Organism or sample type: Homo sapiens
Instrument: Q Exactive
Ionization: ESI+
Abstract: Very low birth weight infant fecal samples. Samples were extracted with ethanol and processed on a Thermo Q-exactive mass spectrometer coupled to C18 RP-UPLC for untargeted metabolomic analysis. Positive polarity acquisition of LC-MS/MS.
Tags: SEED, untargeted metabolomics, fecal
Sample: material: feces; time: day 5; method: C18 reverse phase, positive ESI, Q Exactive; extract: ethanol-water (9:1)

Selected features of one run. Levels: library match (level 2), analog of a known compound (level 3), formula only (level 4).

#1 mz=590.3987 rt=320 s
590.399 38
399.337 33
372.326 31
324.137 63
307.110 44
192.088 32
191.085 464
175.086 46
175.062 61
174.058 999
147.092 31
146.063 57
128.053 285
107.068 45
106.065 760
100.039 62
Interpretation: Likely formula C33H55N3O4S ([M+H]+, ion C33H56N3O4S+).
Fragment ions: 100.039 C4H6NO2+; 106.065 C7H8N+; 128.053 C6H10NS+; 146.063 C6H12NOS+; 174.058 C7H12NO2S+; 175.086 C10H11N2O+; 590.399 C33H56N3O4S+ precursor
Candidates for C33H55N3O4S [M+H]+, with the chance of each: CCCCCCCCCCCCCCCCCC(=O)NC(C(=O)NCC1NC(C(=O)O)C(C)(C)S1)c1ccccc1 (in silico) 22%; none of these 78%

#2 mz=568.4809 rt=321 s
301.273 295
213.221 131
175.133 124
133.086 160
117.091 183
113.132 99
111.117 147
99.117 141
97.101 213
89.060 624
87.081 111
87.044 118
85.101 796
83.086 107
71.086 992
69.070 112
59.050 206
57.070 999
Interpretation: Likely formula C30H62O8 ([M+NH4]+, ion C30H66NO8+).
Fragment ions: 57.070 C4H9+; 59.050 C3H7O+; 69.070 C5H9+; 71.086 C5H11+; 83.086 C6H11+; 85.101 C6H13+; 87.044 C4H7O2+; 87.081 C5H11O+; 97.101 C7H13+; 99.117 C7H15+; 111.117 C8H15+; 113.132 C8H17+; 117.091 C6H13O2+; 175.133 C9H19O3+; 213.221 C14H29O+; 301.273 C18H37O3+

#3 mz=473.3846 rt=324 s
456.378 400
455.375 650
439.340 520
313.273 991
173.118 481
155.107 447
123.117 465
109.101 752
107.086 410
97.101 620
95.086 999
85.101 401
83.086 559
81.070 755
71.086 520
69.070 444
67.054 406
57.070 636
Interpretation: Likely formula C27H52O6 ([M+H]+, ion C27H53O6+).
Fragment ions: 57.070 C4H9+; 67.054 C5H7+; 69.070 C5H9+; 71.086 C5H11+; 81.070 C6H9+; 83.086 C6H11+; 85.101 C6H13+; 95.086 C7H11+; 97.101 C7H13+; 107.086 C8H11+; 109.101 C8H13+; 123.117 C9H15+; 155.107 C9H15O2+; 173.118 C9H17O3+; 313.273 C19H37O3+; 439.340 C26H47O5+; 455.375 C27H51O5+

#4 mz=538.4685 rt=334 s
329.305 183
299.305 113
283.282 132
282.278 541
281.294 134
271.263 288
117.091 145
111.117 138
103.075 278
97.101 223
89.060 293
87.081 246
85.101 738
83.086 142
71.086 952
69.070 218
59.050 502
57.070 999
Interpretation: Composition C29H64NO7+; not identified further. Class: Organooxygen compounds.
Fragment ions: 57.070 C4H9+; 59.050 C3H7O+; 69.070 C5H9+; 71.086 C5H11+; 83.086 C6H11+; 85.101 C6H13+; 87.081 C5H11O+; 97.101 C7H13+; 103.075 C5H11O2+; 111.117 C8H15+; 117.091 C6H13O2+; 271.263 C17H35O2+; 282.278 C18H36NO+

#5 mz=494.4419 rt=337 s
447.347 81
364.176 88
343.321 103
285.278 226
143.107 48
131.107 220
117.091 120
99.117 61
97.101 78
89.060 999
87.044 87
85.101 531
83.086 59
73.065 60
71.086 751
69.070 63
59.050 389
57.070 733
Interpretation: Likely formula C27H56O6 ([M+NH4]+, ion C27H60NO6+).
Fragment ions: 57.070 C4H9+; 59.050 C3H7O+; 69.070 C5H9+; 71.086 C5H11+; 73.065 C4H9O+; 83.086 C6H11+; 85.101 C6H13+; 87.044 C4H7O2+; 97.101 C7H13+; 99.117 C7H15+; 117.091 C6H13O2+; 131.107 C7H15O2+; 143.107 C8H15O2+
Candidates for C27H56O6 [M+NH4]+, with the chance of each: CCCCCCCCCCCCOCC(C)OCC(C)OCC(C)OCC(C)OCC(C)O (in silico) 19%; CCCCCCCCCCCCOC(C)COC(C)COC(C)COC(C)COC(C)CO 12%; none of these 69%

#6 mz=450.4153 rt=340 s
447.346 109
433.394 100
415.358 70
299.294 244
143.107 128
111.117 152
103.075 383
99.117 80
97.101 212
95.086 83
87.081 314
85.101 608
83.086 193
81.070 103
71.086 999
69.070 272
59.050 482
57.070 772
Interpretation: Likely formula C25H52O5 ([M+NH4]+, ion C25H56NO5+).
Fragment ions: 57.070 C4H9+; 59.050 C3H7O+; 69.070 C5H9+; 71.086 C5H11+; 81.070 C6H9+; 83.086 C6H11+; 85.101 C6H13+; 87.081 C5H11O+; 95.086 C7H11+; 97.101 C7H13+; 99.117 C7H15+; 103.075 C5H11O2+; 111.117 C8H15+; 143.107 C8H15O2+
Candidates for C25H52O5 [M+NH4]+, with the chance of each: CCCCCCCCCCCCCOCC(C)OCC(C)OCC(C)OCC(C)O (in silico) 19%; none of these 81%

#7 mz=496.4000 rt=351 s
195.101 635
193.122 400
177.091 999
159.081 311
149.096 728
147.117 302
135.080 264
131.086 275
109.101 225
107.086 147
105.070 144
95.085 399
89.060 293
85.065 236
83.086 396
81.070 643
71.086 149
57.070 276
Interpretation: Likely formula C29H50O5 ([M+NH4]+, ion C29H54NO5+).
Fragment ions: 57.070 C4H9+; 71.086 C5H11+; 81.070 C6H9+; 83.086 C6H11+; 85.065 C5H9O+; 95.085 C7H11+; 105.070 C8H9+; 107.086 C8H11+; 109.101 C8H13+; 131.086 C10H11+; 135.080 C9H11O+; 147.117 C11H15+; 149.096 C10H13O+; 159.081 C11H11O+; 177.091 C11H13O2+; 193.122 C12H17O2+; 195.101 C11H15O3+

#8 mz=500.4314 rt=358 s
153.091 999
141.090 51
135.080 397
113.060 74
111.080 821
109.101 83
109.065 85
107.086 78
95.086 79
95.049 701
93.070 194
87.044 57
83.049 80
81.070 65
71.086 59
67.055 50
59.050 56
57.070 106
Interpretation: The ion is best explained as C29H58NO5+.
Fragment ions: 57.070 C4H9+; 59.050 C3H7O+; 67.055 C5H7+; 71.086 C5H11+; 81.070 C6H9+; 83.049 C5H7O+; 87.044 C4H7O2+; 93.070 C7H9+; 95.049 C6H7O+; 95.086 C7H11+; 107.086 C8H11+; 109.065 C7H9O+; 109.101 C8H13+; 111.080 C7H11O+; 113.060 C6H9O2+; 135.080 C9H11O+; 141.090 C8H13O2+; 153.091 C9H13O2+

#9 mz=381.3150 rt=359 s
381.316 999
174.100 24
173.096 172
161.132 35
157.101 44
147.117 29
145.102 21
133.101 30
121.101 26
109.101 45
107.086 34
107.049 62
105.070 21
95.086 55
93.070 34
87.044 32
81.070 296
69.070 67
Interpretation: Tentative composition C27H41O+.
Fragment ions: 69.070 C5H9+; 81.070 C6H9+; 93.070 C7H9+; 95.086 C7H11+; 105.070 C8H9+; 107.049 C7H7O+; 107.086 C8H11+; 109.101 C8H13+; 121.101 C9H13+; 133.101 C10H13+; 145.102 C11H13+; 147.117 C11H15+; 157.101 C12H13+; 161.132 C12H17+; 173.096 C12H13O+; 381.316 C27H41O+ precursor

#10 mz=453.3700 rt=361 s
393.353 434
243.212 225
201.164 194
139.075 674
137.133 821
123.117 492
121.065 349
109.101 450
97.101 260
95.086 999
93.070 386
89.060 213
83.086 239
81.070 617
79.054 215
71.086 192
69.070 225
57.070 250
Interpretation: Composition C31H49O2+; not identified further.
Fragment ions: 57.070 C4H9+; 69.070 C5H9+; 71.086 C5H11+; 79.054 C6H7+; 81.070 C6H9+; 83.086 C6H11+; 93.070 C7H9+; 95.086 C7H11+; 97.101 C7H13+; 109.101 C8H13+; 121.065 C8H9O+; 123.117 C9H15+; 137.133 C10H17+; 139.075 C8H11O2+; 201.164 C15H21+; 243.212 C18H27+; 393.353 C29H45+

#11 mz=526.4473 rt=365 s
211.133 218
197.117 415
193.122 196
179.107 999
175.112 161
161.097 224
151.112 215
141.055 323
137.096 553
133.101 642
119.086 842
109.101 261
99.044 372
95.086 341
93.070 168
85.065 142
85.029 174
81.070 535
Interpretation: Tentative composition C31H60NO5+.
Fragment ions: 81.070 C6H9+; 85.029 C4H5O2+; 85.065 C5H9O+; 93.070 C7H9+; 95.086 C7H11+; 99.044 C5H7O2+; 109.101 C8H13+; 119.086 C9H11+; 133.101 C10H13+; 137.096 C9H13O+; 141.055 C7H9O3+; 151.112 C10H15O+; 161.097 C11H13O+; 175.112 C12H15O+; 179.107 C11H15O2+; 193.122 C12H17O2+; 197.117 C11H17O3+; 211.133 C12H19O3+

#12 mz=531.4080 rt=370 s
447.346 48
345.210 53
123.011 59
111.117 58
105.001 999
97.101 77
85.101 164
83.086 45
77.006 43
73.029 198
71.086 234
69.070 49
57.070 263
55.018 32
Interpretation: Level 3: C30H58O5S | [M+H]+ | CCCCCCCCCCCCOC(=O)CCSCCC(=O)OCCCCCCC(O)CCCCC or isomer The spectrum does not place double bonds or branches.
Fragment ions: 71.086 C5H11+; 73.029 C3H5O2+; 77.006 C2H5OS+; 83.086 C6H11+; 85.101 C6H13+; 97.101 C7H13+; 105.001 C3H5O2S+; 111.117 C8H15+; 123.011 C3H7O3S+; 345.210 C18H33O4S+

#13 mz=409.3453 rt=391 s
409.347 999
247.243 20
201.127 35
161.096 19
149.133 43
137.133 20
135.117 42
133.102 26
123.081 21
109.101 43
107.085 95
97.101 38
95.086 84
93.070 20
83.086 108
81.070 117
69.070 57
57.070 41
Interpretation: Composition C29H45O+; not identified further.
Fragment ions: 57.070 C4H9+; 69.070 C5H9+; 81.070 C6H9+; 83.086 C6H11+; 93.070 C7H9+; 95.086 C7H11+; 97.101 C7H13+; 107.085 C8H11+; 109.101 C8H13+; 123.081 C8H11O+; 133.102 C10H13+; 135.117 C10H15+; 137.133 C10H17+; 149.133 C11H17+; 161.096 C11H13O+; 201.127 C14H17O+; 247.243 C18H31+; 409.347 C29H45O+ precursor
Candidates, with the chance of each: CCC(C=CC(C)C1CCC2C3CC(=O)C4=CC=CCC4(C)C3CCC12C)C(C)C as [M+H]+ 9%; CCC(C=CC(C)C1CCC2C3C(=O)C=C4C=CCCC4(C)C3CCC12C)C(C)C as [M+H]+ 6%; CCC(C=CC(C)C1CCC2C3C=CC4(OO)CC(O)CCC4(C)C3CCC12C)C(C)C as [M+H-2H2O]+ 4%; none of these 81%

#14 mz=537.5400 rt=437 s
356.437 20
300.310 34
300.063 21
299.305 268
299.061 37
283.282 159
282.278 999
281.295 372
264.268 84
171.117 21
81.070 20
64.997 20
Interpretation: No confident match or formula.

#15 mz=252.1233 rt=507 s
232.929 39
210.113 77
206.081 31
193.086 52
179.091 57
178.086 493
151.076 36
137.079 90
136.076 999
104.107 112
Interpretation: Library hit: CCOC(=O)C(Cc1ccc(O)cc1)NC(C)=O; C13H17NO4; [M+H]+.
Fragment ions: 136.076 C8H10NO+ tyrosine immonium; 151.076 C9H11O2+; 178.086 C10H12NO2+ (piece *C(Cc1ccc(O)cc1)NC(C)=O); 193.086 C11H13O3+ (piece *C(Cc1ccc(O)cc1)C(=O)OCC); 206.081 C11H12NO3+; 210.113 C11H16NO3+

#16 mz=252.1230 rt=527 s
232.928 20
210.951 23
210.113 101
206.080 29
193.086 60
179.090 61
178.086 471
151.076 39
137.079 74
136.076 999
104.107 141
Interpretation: Level 2: C13H17NO4 | [M+H]+ | CCOC(=O)C(Cc1ccc(O)cc1)NC(C)=O.
Fragment ions: 136.076 C8H10NO+ tyrosine immonium; 151.076 C9H11O2+; 178.086 C10H12NO2+ (piece *C(Cc1ccc(O)cc1)NC(C)=O); 193.086 C11H13O3+ (piece *C(Cc1ccc(O)cc1)C(=O)OCC); 210.113 C11H16NO3+
